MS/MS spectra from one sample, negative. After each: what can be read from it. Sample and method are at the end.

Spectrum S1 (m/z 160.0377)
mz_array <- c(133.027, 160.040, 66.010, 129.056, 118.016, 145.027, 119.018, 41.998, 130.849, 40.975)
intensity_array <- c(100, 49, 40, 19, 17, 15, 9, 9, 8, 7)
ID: C5H2N7-; most likely C5H3N7 as [M-H]-. No structure assigned. Retention time: 0.4 min. Collision energy 30.
Structure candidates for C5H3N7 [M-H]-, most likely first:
  N#CNc1nc(N)nc(C#N)n1 (in silico): 6%
  [4-(cyanoamino)-1,3,5-triazin-2-yl]cyanamide, N#CNc1ncnc(NC#N)n1: 6%
  other: 88%

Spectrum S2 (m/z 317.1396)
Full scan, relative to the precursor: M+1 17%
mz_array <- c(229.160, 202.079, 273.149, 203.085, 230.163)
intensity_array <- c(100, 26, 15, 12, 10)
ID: The ion is C18H21O5-. Retention time: 0.6 min. Collision energy 30.
Peaks:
  273.149: C17H21O3-
  229.160: C16H21O-

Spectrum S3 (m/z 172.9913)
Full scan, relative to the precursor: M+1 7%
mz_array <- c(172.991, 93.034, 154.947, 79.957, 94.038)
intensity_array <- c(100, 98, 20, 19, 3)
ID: Phenylsulfate, O=S(=O)(O)Oc1ccccc1; C6H6O4S, [M-H]-. No standard was run. Retention time: 0.6 min. Collision energy 30.
Structure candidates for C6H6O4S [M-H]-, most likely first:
  Phenylsulfate, O=S(=O)(O)Oc1ccccc1: 93%
  other: 7%
Peaks:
  172.991: C6H5O4S- (precursor)
  93.034: C6H5O-

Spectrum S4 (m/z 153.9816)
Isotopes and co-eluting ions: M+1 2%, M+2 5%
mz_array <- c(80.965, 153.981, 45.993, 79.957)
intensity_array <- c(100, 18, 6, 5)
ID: C2H4NO5S-; most likely C2H5NO5S as [M-H]-. No structure assigned. Retention time: 0.6 min. Collision energy 30.
Structure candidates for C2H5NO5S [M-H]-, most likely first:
  2-nitroethanesulfonic acid, O=[N+]([O-])CCS(=O)(=O)O: 58%
  other: 42%
Peaks:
  153.981: C2H4NO5S- (precursor)
  80.965: HO3S-

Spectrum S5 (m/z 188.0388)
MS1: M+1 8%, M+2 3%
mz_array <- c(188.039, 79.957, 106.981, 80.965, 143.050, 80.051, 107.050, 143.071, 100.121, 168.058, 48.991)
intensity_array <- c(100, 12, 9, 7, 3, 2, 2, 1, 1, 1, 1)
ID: The ion is C7H10NO3S-. Retention time: 0.6 min. Collision energy 30.
Peaks:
  188.039: C7H10NO3S- (precursor)
  107.050: C7H7O-
  106.981: C2H3O3S-
  80.965: HO3S-
  80.051: C5H6N-

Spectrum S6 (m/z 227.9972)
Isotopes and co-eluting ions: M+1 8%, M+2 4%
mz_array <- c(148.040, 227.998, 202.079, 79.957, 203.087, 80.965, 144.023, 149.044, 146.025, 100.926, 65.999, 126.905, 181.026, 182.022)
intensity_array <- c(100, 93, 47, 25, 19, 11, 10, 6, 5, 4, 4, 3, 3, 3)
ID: C8H6NO5S-; most likely C8H7NO5S as [M-H]-. No structure assigned. Retention time: 0.7 min. Collision energy 30.
Peaks:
  227.998: C8H6NO5S- (precursor)
  148.040: C8H6NO2-
  80.965: HO3S-

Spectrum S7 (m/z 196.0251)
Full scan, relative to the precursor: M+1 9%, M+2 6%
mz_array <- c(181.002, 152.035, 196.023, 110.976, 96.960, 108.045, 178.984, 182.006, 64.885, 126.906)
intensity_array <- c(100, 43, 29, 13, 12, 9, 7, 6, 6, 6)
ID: C8H6NO5-; most likely C8H7NO5 as [M-H]-. No structure assigned. Retention time: 0.7 min. Collision energy 30.
Structure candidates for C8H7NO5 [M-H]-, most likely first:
  5-Nitrovanillin, COc1cc(C=O)cc([N+](=O)[O-])c1O: 32%
  4-Hydroxy-3-nitrophenylacetic acid, O=C(O)Cc1ccc(O)c([N+](=O)[O-])c1: 5%
  other: 63%
Peaks:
  196.023: C8H6NO5- (precursor)
  152.035: C7H6NO3-
  108.045: C6H6NO-

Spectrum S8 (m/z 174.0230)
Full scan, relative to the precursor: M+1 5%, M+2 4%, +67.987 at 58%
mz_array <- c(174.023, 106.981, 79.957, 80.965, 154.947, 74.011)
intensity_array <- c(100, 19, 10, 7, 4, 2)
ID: C6H8NO3S-; most likely C6H9NO3S as [M-H]-. No structure assigned. Retention time: 0.7 min. Collision energy 30.
Structure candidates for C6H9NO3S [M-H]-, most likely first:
  3-methyl-1,2-dihydropyridine-2-sulfonic acid, CC1=CC=CNC1S(=O)(=O)O: 10%
  3-(cyanomethyl)cyclobutane-1-sulfonic acid, N#CCC1CC(S(=O)(=O)O)C1: 5%
  4-methyl-1,2-dihydropyridine-2-sulfonic acid, CC1=CC(S(=O)(=O)O)NC=C1: 4%
  3-amino-2-methylidenecyclopent-3-ene-1-sulfonic acid, C=C1C(N)=CCC1S(=O)(=O)O: 4%
  other: 77%
Peaks:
  174.023: C6H8NO3S- (precursor)
  106.981: C2H3O3S-
  80.965: HO3S-

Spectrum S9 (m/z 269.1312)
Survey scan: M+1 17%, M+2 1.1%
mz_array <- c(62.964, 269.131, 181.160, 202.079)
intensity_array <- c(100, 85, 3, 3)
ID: Best ion formula, uncertain: C14H22O3P-. Retention time: 0.7 min. Collision energy 30.

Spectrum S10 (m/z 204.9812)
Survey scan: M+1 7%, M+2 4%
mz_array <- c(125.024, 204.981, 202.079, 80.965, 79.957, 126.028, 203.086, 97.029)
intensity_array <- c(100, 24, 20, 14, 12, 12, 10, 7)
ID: C6H5O6S-; most likely C6H6O6S as [M-H]-. No structure assigned. Retention time: 0.7 min. Collision energy 30.
Structure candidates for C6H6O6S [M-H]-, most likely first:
  Pyrogallol-2-O-sulfate, O=S(=O)(O)Oc1c(O)cccc1O: 6%
  4-hydroxycatechol sulfate, O=S(=O)(O)Oc1cc(O)ccc1O: 6%
  Pyrogallol-1-O-sulphate, O=S(=O)(O)Oc1cccc(O)c1O: 4%
  (3,4-dihydroxyphenyl) hydrogen sulfate, O=S(=O)(O)Oc1ccc(O)c(O)c1 (in silico): 4%
  other: 80%
Peaks:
  204.981: C6H5O6S- (precursor)
  125.024: C6H5O3-
  97.029: C5H5O2-
  80.965: HO3S-

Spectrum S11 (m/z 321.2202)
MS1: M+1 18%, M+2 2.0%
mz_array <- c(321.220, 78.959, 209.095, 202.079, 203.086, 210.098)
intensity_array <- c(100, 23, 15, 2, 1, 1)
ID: C16H34O4P-; most likely C16H35O4P as [M-H]-. No structure assigned. Retention time: 0.7 min. Collision energy 30.
Structure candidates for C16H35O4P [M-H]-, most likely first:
  Bis(2-ethylhexyl) phosphate, CCCCC(CC)COP(=O)(O)OCC(CC)CCCC: 16%
  dioctyl hydrogen phosphate, CCCCCCCCOP(=O)(O)OCCCCCCCC: 8%
  hexadecyl dihydrogen phosphate, CCCCCCCCCCCCCCCCOP(=O)(O)O: 3%
  other: 73%
Peaks:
  321.220: C16H34O4P- (precursor)
  209.095: C8H18O4P-
  78.959: O3P-

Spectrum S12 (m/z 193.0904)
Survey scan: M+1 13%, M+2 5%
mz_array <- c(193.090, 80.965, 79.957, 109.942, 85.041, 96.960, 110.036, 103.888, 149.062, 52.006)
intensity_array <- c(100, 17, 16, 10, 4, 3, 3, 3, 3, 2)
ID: C8H17O3S-; most likely C8H18O3S as [M-H]-. No structure assigned. Retention time: 0.7 min. Collision energy 30.
Structure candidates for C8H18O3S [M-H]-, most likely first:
  octane-1-sulfonic acid, CCCCCCCCS(=O)(=O)O: 44%
  other: 56%
Peaks:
  193.090: C8H17O3S- (precursor)
  80.965: HO3S-

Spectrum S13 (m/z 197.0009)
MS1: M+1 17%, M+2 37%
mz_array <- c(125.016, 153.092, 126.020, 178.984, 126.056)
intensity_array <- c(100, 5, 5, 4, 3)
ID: C9H6ClO3-; most likely C9H7ClO3 as [M-H]-. No structure assigned. Retention time: 0.7 min. Collision energy 30.
Structure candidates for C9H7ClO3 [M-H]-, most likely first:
  3-(4-chlorophenyl)-2-oxopropanoic acid, O=C(O)C(=O)Cc1ccc(Cl)cc1: 6%
  3-(3-chlorophenyl)-2-oxopropanoic acid, O=C(O)C(=O)Cc1cccc(Cl)c1: 4%
  other: 90%
Peaks:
  125.016: C7H6Cl-

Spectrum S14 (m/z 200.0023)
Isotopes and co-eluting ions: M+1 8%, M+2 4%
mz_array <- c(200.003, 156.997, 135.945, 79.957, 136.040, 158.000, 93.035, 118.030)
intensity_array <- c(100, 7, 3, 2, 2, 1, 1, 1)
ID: C7H6NO4S-; most likely C7H7NO4S as [M-H]-. No structure assigned. Retention time: 0.8 min. Collision energy 30.
Structure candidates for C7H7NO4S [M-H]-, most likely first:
  2-carbamoylbenzenesulfonic acid, NC(=O)c1ccccc1S(=O)(=O)O: 12%
  3-carbamoylbenzene-1-sulfonic acid, NC(=O)c1cccc(S(=O)(=O)O)c1: 11%
  4-carbamoylbenzenesulfonic acid, NC(=O)c1ccc(S(=O)(=O)O)cc1: 4%
  other: 73%
Peaks:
  200.003: C7H6NO4S- (precursor)
  156.997: C6H5O3S-
  136.040: C7H6NO2-
  118.030: C7H4NO-
  93.035: C6H5O-

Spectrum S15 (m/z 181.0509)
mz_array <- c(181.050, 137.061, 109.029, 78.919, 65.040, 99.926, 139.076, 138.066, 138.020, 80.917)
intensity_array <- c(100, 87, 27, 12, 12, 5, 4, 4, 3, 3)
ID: C9H9O4-; most likely C9H10O4 as [M-H]-. No structure assigned. Retention time: 0.8 min. Collision energy 30.
Peaks:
  181.050: C9H9O4- (precursor)
  137.061: C8H9O2-
  109.029: C6H5O2-
  65.040: C5H5-

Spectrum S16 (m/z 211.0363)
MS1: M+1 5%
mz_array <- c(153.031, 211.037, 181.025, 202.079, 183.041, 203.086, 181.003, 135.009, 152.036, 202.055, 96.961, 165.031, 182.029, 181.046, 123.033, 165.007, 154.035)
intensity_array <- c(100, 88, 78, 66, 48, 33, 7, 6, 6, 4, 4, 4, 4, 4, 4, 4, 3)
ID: C8H7N2O5-; most likely C8H8N2O5 as [M-H]-. No structure assigned. Retention time: 0.8 min. Collision energy 30.
Peaks:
  211.037: C8H7N2O5- (precursor)
  183.041: C7H7N2O4-
  181.025: C7H5N2O4-
  165.031: C7H5N2O3-
  153.031: C6H5N2O3-
  152.036: C7H6NO3-

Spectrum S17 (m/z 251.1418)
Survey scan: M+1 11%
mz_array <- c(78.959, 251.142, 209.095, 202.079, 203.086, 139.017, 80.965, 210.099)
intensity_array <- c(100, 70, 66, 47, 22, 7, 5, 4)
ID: C11H24O4P-; most likely C11H25O4P as [M-H]-. No structure assigned. Retention time: 0.8 min. Collision energy 30.
Structure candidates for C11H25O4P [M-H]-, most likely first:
  octyl propan-2-yl hydrogen phosphate, CCCCCCCCOP(=O)(O)OC(C)C: 17%
  CCCCC(CC)COP(=O)(O)OC(C)C (in silico): 6%
  other: 77%
Peaks:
  251.142: C11H24O4P- (precursor)
  209.095: C8H18O4P-
  139.017: C3H8O4P-
  78.959: O3P-

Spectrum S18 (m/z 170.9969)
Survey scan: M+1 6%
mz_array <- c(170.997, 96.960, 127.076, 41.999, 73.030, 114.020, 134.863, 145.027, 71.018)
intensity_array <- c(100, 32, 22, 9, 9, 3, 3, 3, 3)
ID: The ion is C3H7O6S-. Another ion of the same compound would help confirm this. Retention time: 0.9 min. Collision energy 30.
Peaks:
  170.997: C3H7O6S- (precursor)
  96.960: HO4S-
  73.030: C3H5O2-

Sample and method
Instrument: Thermo Orbitrap Exploris 120
Run details: run type: pooled QC; chromatography: HILIC; ACQUITY UPLC BEH Amide (150 x 2.1 mm, 1.7 μm); material: Tumor cells
Dataset: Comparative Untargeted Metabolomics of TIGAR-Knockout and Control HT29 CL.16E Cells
